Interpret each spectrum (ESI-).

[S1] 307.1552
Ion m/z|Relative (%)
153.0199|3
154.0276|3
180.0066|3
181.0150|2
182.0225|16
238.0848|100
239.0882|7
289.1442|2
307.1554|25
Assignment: Composition C17H23O5-; not identified further. Energy setting: 27.5.
Peak assignments: 182.0225 = C8H6O5-• | 238.0848 = C12H14O5-• | 307.1554 = C17H23O5- (precursor)

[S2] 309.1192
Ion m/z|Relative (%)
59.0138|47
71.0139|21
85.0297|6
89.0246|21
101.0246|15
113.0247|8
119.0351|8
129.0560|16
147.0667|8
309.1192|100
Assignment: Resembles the [M-H]- spectrum of Trehalose (OCC1OC(OC2OC(CO)C(O)C(O)C2O)C(O)C(O)C1O, m/z 341.1089); the precursor differs by -O2. Ion C12H21O9-, neutral C12H22O9. Probably two oxygens fewer; the site is not known. Energy setting: 27.5.
Peak assignments: 59.0138 = C2H3O2- | 71.0139 = C3H3O2- | 85.0297 = C4H5O2- | 89.0246 = C3H5O3- | 101.0246 = C4H5O3- | 113.0247 = C5H5O3- | 119.0351 = C4H7O4- | 129.0560 = C6H9O3- | 147.0667 = C6H11O4- | 309.1192 = C12H21O9- (precursor)

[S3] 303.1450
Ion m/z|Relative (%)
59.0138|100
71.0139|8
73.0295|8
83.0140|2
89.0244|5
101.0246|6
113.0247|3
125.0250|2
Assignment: Composition C14H23O7-; not identified further. Energy setting: 27.5.
Peak assignments: 59.0138 = C2H3O2- | 71.0139 = C3H3O2- | 73.0295 = C3H5O2- | 89.0244 = C3H5O3- | 101.0246 = C4H5O3-

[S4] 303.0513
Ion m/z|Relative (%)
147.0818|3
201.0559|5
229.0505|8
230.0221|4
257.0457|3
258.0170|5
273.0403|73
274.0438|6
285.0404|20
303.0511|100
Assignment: Composition C15H11O7-; not identified further. Energy setting: 27.5.
Peak assignments: 201.0559 = C12H9O3- | 229.0505 = C13H9O4- (C2H2O3 lost) | 273.0403 = C14H9O6- (CH2O lost) | 285.0404 = C15H9O6- (H2O lost) | 303.0511 = C15H11O7- (precursor)

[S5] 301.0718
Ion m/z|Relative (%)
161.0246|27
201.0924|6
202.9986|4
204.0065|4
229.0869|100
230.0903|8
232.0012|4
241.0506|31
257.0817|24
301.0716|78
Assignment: Composition C16H13O6-; not identified further. Energy setting: 27.5.
Peak assignments: 161.0246 = C9H5O3- | 201.0924 = C13H13O2- (C3O4 lost) | 229.0869 = C14H13O3- (C2O3 lost) | 241.0506 = C14H9O4- (C2H4O2 lost) | 257.0817 = C15H13O4- (CO2 lost) | 301.0716 = C16H13O6- (precursor)

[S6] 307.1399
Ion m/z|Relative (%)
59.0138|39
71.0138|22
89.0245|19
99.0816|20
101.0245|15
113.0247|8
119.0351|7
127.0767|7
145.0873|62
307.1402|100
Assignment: Ion C13H23O8-, likely [M-H]- of C13H24O8; structure open. Likely class: Fatty Acyls. Energy setting: 27.5.
Peak assignments: 59.0138 = C2H3O2- | 71.0138 = C3H3O2- | 89.0245 = C3H5O3- | 99.0816 = C6H11O- | 101.0245 = C4H5O3- | 113.0247 = C5H5O3- | 119.0351 = C4H7O4- | 127.0767 = C7H11O2- | 145.0873 = C7H13O3- | 307.1402 = C13H23O8- (precursor)

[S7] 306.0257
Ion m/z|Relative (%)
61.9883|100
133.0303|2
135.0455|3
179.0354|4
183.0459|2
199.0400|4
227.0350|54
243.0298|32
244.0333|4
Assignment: Precursor ion composition C13H8NO8-; no structure assigned. Energy setting: 27.5.
Peak assignments: 199.0400 = C12H7O3-

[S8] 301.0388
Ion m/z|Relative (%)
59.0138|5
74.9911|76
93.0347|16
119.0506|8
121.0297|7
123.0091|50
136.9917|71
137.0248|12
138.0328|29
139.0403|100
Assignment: Ion formula probably C12H13O7S-. Energy setting: 27.5.
Peak assignments: 59.0138 = C2H3O2- | 74.9911 = C2H3OS- | 93.0347 = C6H5O- | 119.0506 = C8H7O- | 121.0297 = C7H5O2- | 136.9917 = C3H5O4S- | 137.0248 = C7H5O3- | 138.0328 = C7H6O3-• | 139.0403 = C7H7O3-

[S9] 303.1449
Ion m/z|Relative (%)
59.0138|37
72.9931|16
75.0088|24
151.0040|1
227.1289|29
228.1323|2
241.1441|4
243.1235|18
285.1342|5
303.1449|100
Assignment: Composition C14H23O7-; not identified further. Energy setting: 27.5.
Peak assignments: 59.0138 = C2H3O2- | 72.9931 = C2HO3- | 75.0088 = C2H3O3- | 227.1289 = C12H19O4- (C2H4O3 lost) | 241.1441 = C13H21O4- (CH2O3 lost) | 243.1235 = C12H19O5- (C2H4O2 lost) | 285.1342 = C14H21O6- (H2O lost) | 303.1449 = C14H23O7- (precursor)

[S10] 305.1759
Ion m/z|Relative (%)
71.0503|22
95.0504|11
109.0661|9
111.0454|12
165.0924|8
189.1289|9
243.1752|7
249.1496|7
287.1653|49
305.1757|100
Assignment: Ion C18H25O4-, likely [M-H]- of C18H26O4; structure open. Energy setting: 27.5.
Peak assignments: 71.0503 = C4H7O- | 95.0504 = C6H7O- | 109.0661 = C7H9O- | 111.0454 = C6H7O2- | 165.0924 = C10H13O2- | 189.1289 = C13H17O- | 243.1752 = C17H23O- (CH2O3 lost) | 249.1496 = C15H21O3- (C3H4O lost) | 287.1653 = C18H23O3- (H2O lost) | 305.1757 = C18H25O4- (precursor)
Chance of each structure for C18H26O4 [M-H]-: CCC(O)C=CC1C(=O)C=CC1CC=CCCCCC(=O)O 9% | CCC(=O)C=CC1=C(CCCCCCCC(=O)O)C(=O)CC1 (in silico) 5% | none of these 86%

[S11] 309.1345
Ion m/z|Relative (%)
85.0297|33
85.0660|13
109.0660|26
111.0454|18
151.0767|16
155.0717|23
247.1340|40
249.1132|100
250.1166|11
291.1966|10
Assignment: Composition C16H21O6-; not identified further. Energy setting: 27.5.
Peak assignments: 85.0297 = C4H5O2- | 85.0660 = C5H9O- | 109.0660 = C7H9O- | 111.0454 = C6H7O2- | 151.0767 = C9H11O2- | 155.0717 = C8H11O3- | 247.1340 = C15H19O3- (CH2O3 lost) | 249.1132 = C14H17O4- (C2H4O2 lost)

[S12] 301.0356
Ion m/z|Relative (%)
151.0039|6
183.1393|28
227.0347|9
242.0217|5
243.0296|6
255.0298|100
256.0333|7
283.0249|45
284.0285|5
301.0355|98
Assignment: Composition C15H9O7-; not identified further. Energy setting: 27.5.
Peak assignments: 227.0347 = C13H7O4- (C2H2O3 lost) | 243.0296 = C13H7O5- (C2H2O2 lost) | 301.0355 = C15H9O7- (precursor)

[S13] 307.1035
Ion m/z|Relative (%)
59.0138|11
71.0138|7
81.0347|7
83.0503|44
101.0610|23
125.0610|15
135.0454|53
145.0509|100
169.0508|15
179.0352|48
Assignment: Ion C12H19O9-, likely [M-H]- of C12H20O9; structure open. Energy setting: 27.5.
Peak assignments: 59.0138 = C2H3O2- | 71.0138 = C3H3O2- | 81.0347 = C5H5O- | 83.0503 = C5H7O- | 101.0610 = C5H9O2- | 125.0610 = C7H9O2- | 135.0454 = C8H7O2- | 145.0509 = C6H9O4- | 169.0508 = C8H9O4- | 179.0352 = C9H7O4-
Chance of each structure for C12H20O9 [M-H]-: O=C(O)CCCCC(=O)OC1OC(CO)C(O)C(O)C1O (in silico) 12% | O=CC(OC(=O)CCCCC(=O)O)C(O)C(O)C(O)CO 7% | O=C(O)CCCCC(=O)OC1C(O)OC(CO)C(O)C1O (in silico) 6% | O=CC(O)C(O)C(O)C(O)COC(=O)CCCCC(=O)O 6% | none of these 69%

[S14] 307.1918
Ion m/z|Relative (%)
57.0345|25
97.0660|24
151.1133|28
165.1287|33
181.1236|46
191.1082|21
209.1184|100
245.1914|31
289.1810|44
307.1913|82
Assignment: Ion C18H27O4-, likely [M-H]- of C18H28O4; structure open. Energy setting: 27.5.
Peak assignments: 57.0345 = C3H5O- | 97.0660 = C6H9O- | 151.1133 = C10H15O- | 165.1287 = C11H17O- | 181.1236 = C11H17O2- | 191.1082 = C12H15O2- | 209.1184 = C12H17O3- (C6H10O lost) | 245.1914 = C17H25O- (CH2O3 lost) | 289.1810 = C18H25O3- (H2O lost) | 307.1913 = C18H27O4- (precursor)

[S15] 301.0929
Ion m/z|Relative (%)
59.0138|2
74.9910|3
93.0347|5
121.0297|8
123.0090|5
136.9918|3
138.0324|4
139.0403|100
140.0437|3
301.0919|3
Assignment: Ion C13H17O8-, likely [M-H]- of C13H18O8; structure open. Energy setting: 27.5.
Peak assignments: 93.0347 = C6H5O- | 121.0297 = C7H5O2- | 139.0403 = C7H7O3- | 301.0919 = C13H17O8- (precursor)
Chance of each structure for C13H18O8 [M-H]-: Calleryanin, OCc1ccc(OC2OC(CO)C(O)C(O)C2O)c(O)c1 7% | OCc1ccc(O)c(OC2OC(CO)C(O)C(O)C2O)c1 (in silico) 3% | none of these 90%

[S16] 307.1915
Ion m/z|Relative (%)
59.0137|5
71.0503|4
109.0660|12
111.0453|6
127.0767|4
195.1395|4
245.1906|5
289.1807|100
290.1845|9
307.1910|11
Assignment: Ion C18H27O4-, likely [M-H]- of C18H28O4; structure open. Energy setting: 27.5.
Peak assignments: 59.0137 = C2H3O2- | 71.0503 = C4H7O- | 109.0660 = C7H9O- | 111.0453 = C6H7O2- | 245.1906 = C17H25O- (CH2O3 lost) | 289.1807 = C18H25O3- (H2O lost) | 307.1910 = C18H27O4- (precursor)
Chance of each structure for C18H28O4 [M-H]-: 8-[2-oxo-5-[(E)-3-oxopent-1-enyl]cyclopentyl]octanoic acid, CCC(=O)C=CC1CCC(=O)C1CCCCCCCC(=O)O 22% | none of these 78%

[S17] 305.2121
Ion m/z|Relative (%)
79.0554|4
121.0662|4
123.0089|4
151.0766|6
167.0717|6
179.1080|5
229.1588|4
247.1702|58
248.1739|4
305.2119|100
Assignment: Ion C19H29O3-, likely [M-H]- of C19H30O3; structure open. Energy setting: 27.5.
Peak assignments: 79.0554 = C6H7- | 121.0662 = C8H9O- | 151.0766 = C9H11O2- | 167.0717 = C9H11O3- | 179.1080 = C11H15O2- | 247.1702 = C16H23O2- (C3H6O lost) | 305.2119 = C19H29O3- (precursor)

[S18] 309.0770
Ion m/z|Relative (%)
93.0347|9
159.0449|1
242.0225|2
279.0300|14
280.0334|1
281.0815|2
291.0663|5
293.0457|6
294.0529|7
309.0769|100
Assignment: Composition C18H13O5-; not identified further. Energy setting: 27.5.
Peak assignments: 93.0347 = C6H5O- | 159.0449 = C10H7O2- | 281.0815 = C17H13O4- (CO lost) | 291.0663 = C18H11O4- (H2O lost) | 293.0457 = C17H9O5- (CH4 lost) | 294.0529 = C17H10O5-• | 309.0769 = C18H13O5- (precursor)

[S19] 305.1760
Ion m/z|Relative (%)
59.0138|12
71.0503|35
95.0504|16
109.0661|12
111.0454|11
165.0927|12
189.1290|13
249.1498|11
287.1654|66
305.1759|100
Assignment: Ion C18H25O4-, likely [M-H]- of C18H26O4; structure open. Energy setting: 27.5.
Peak assignments: 59.0138 = C2H3O2- | 71.0503 = C4H7O- | 95.0504 = C6H7O- | 109.0661 = C7H9O- | 111.0454 = C6H7O2- | 165.0927 = C10H13O2- | 189.1290 = C13H17O- | 249.1498 = C15H21O3- (C3H4O lost) | 287.1654 = C18H23O3- (H2O lost) | 305.1759 = C18H25O4- (precursor)
Chance of each structure for C18H26O4 [M-H]-: CCC(O)C=CC1C(=O)C=CC1CC=CCCCCC(=O)O 9% | CCC(=O)C=CC1=C(CCCCCCCC(=O)O)C(=O)CC1 (in silico) 5% | none of these 86%

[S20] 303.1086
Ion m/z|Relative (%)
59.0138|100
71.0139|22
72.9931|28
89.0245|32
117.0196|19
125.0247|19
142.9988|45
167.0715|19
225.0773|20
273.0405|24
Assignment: Composition C13H19O8-; not identified further. Energy setting: 27.5.
Peak assignments: 59.0138 = C2H3O2- | 71.0139 = C3H3O2- | 72.9931 = C2HO3- | 89.0245 = C3H5O3- | 117.0196 = C4H5O4- | 125.0247 = C6H5O3- | 142.9988 = C5H3O5- | 167.0715 = C9H11O3- | 225.0773 = C11H13O5- (C2H6O3 lost)

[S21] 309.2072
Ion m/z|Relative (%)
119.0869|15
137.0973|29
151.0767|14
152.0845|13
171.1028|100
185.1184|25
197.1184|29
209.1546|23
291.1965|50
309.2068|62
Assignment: Composition C18H29O4-; not identified further. Energy setting: 27.5.
Peak assignments: 119.0869 = C9H11- | 137.0973 = C9H13O- | 151.0767 = C9H11O2- | 152.0845 = C9H12O2-• | 171.1028 = C9H15O3- | 185.1184 = C10H17O3- | 197.1184 = C11H17O3- | 209.1546 = C13H21O2- | 291.1965 = C18H27O3- (H2O lost) | 309.2068 = C18H29O4- (precursor)

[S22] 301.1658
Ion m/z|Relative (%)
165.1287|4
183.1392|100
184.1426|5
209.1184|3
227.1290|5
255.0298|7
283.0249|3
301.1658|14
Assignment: Ion C15H25O6-, likely [M-H]- of C15H26O6; structure open. Energy setting: 27.5.
Peak assignments: 183.1392 = C11H19O2- | 227.1290 = C12H19O4- (C3H6O2 lost) | 301.1658 = C15H25O6- (precursor)

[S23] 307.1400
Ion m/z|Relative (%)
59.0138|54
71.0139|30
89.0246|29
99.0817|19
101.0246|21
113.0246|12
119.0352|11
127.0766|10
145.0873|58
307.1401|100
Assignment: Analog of 2-methylidene-4-[(2R,3R,4S,5S,6R)-3,4,5-trihydroxy-6-(hydroxymethyl)oxan-2-yl]oxybutanoic acid (C=C(CCOC1OC(CO)C(O)C(O)C1O)C(=O)O); mass difference +30.0470, +C2H6. Ion C13H23O8-, neutral C13H24O8. The scaffold is a hypothesis. Energy setting: 27.5.
Peak assignments: 59.0138 = C2H3O2- | 71.0139 = C3H3O2- | 89.0246 = C3H5O3- | 101.0246 = C4H5O3- | 113.0246 = C5H5O3- | 119.0352 = C4H7O4- | 127.0766 = C7H11O2- | 145.0873 = C7H13O3- | 307.1401 = C13H23O8- (precursor)

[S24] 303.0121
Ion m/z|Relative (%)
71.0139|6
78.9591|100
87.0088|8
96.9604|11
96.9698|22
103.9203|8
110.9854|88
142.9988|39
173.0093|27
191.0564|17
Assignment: Formula only (level 4): C7H13O11P, [M-H]-. Energy setting: 27.5.
Peak assignments: 71.0139 = C3H3O2- | 78.9591 = O3P- | 87.0088 = C3H3O3- | 96.9698 = H2O4P- | 110.9854 = CH4O4P- | 142.9988 = C5H3O5- | 173.0093 = C6H5O6-

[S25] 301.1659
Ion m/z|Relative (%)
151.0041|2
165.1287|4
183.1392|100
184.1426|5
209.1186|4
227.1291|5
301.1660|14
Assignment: Ion C15H25O6-, likely [M-H]- of C15H26O6; structure open. Energy setting: 27.5.
Peak assignments: 183.1392 = C11H19O2- | 227.1291 = C12H19O4- (C3H6O2 lost) | 301.1660 = C15H25O6- (precursor)

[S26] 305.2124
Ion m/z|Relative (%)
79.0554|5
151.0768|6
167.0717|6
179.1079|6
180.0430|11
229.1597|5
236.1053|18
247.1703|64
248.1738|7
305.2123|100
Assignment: Ion C19H29O3-, likely [M-H]- of C19H30O3; structure open. Energy setting: 27.5.
Peak assignments: 79.0554 = C6H7- | 151.0768 = C9H11O2- | 167.0717 = C9H11O3- | 179.1079 = C11H15O2- | 229.1597 = C16H21O- (C3H8O2 lost) | 247.1703 = C16H23O2- (C3H6O lost) | 305.2123 = C19H29O3- (precursor)

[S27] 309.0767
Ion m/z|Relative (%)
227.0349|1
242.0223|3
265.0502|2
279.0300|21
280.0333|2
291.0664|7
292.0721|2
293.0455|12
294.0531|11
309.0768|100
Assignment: Composition C18H13O5-; not identified further. Energy setting: 27.5.
Peak assignments: 227.0349 = C13H7O4- (C5H6O lost) | 265.0502 = C16H9O4- (C2H4O lost) | 291.0664 = C18H11O4- (H2O lost) | 293.0455 = C17H9O5- (CH4 lost) | 294.0531 = C17H10O5-• | 309.0768 = C18H13O5- (precursor)

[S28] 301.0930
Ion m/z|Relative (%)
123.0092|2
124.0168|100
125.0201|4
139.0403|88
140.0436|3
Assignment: Ion C13H17O8-, likely [M-H]- of C13H18O8; structure open. Energy setting: 27.5.
Peak assignments: 124.0168 = C6H4O3-• | 139.0403 = C7H7O3-

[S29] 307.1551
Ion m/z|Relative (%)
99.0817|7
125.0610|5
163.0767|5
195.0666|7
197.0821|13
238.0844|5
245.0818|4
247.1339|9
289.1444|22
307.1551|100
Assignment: Composition C17H23O5-; not identified further. Energy setting: 27.5.
Peak assignments: 99.0817 = C6H11O- | 125.0610 = C7H9O2- | 163.0767 = C10H11O2- | 195.0666 = C10H11O4- | 197.0821 = C10H13O4- | 238.0844 = C12H14O5-• | 245.0818 = C14H13O4- (C3H10O lost) | 247.1339 = C15H19O3- (C2H4O2 lost) | 289.1444 = C17H21O4- (H2O lost) | 307.1551 = C17H23O5- (precursor)

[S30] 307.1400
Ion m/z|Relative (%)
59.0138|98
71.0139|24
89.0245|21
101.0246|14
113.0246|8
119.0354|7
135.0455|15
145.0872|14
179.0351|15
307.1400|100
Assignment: Ion C13H23O8-, likely [M-H]- of C13H24O8; structure open. Energy setting: 27.5.
Peak assignments: 59.0138 = C2H3O2- | 71.0139 = C3H3O2- | 89.0245 = C3H5O3- | 101.0246 = C4H5O3- | 113.0246 = C5H5O3- | 119.0354 = C4H7O4- | 135.0455 = C8H7O2- | 145.0872 = C7H13O3- | 307.1400 = C13H23O8- (precursor)

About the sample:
Source given for the study: Hypericum longistylum
Mass spectrometer: Q Exactive
Project: Reference metabolome of Hypericum longistylum, several tissues, redundant spectra removed
